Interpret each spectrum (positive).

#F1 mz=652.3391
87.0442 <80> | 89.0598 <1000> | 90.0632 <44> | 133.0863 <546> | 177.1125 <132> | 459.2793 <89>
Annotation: Ion C26H54NO17+, likely [M+NH4]+ of C26H50O17; structure open. It comes off at 148 s.
Peak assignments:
87.0442 = C4H7O2+
89.0598 = C4H9O2+
133.0863 = C6H13O3+
177.1125 = C8H17O4+
459.2793 = C20H43O11+ loss of C6H11NO6
Possible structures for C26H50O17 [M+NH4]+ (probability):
O=C(O)C1OC(OCCOCCOCCOCCOCCOCCOCCOCCOCCOCCO)C(O)C(O)C1O (in silico) 15%
none of these 85%

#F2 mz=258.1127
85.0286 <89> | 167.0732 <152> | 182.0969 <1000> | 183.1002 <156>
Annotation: Ion C15H16NO3+, likely [M+H]+ of C15H15NO3; structure open. It comes off at 149 s.
Peak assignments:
85.0286 = C4H5O2+ loss of C11H11NO
167.0732 = C12H9N+•
182.0969 = C13H12N+ loss of C2H4O3
Possible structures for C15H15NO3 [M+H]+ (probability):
2-(1-phenyl-1-pyridin-2-ylethoxy)acetic acid, CC(OCC(=O)O)(c1ccccc1)c1ccccn1 16%
none of these 84%

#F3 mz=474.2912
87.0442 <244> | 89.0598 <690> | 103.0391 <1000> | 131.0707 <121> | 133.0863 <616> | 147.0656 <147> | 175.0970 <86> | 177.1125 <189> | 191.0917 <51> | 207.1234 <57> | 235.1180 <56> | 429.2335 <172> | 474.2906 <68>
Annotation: Ion C20H44NO11+, likely [M+NH4]+ of C20H40O11; structure open. It comes off at 151 s.
Peak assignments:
87.0442 = C4H7O2+
89.0598 = C4H9O2+
103.0391 = C4H7O3+
131.0707 = C6H11O3+
133.0863 = C6H13O3+
147.0656 = C6H11O4+
175.0970 = C8H15O4+
177.1125 = C8H17O4+
191.0917 = C8H15O5+
207.1234 = C9H19O5+
235.1180 = C10H19O6+
429.2335 = C18H37O11+ loss of C2H7N
474.2906 = C20H44NO11+ (precursor)
Possible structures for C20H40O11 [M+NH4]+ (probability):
CCOC(=O)COCCOCCOCCOCCOCCOCCOCCOCCO (in silico) 19%
none of these 81%

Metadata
Sample origin: Homo sapiens
Instrument: Q Exactive
Study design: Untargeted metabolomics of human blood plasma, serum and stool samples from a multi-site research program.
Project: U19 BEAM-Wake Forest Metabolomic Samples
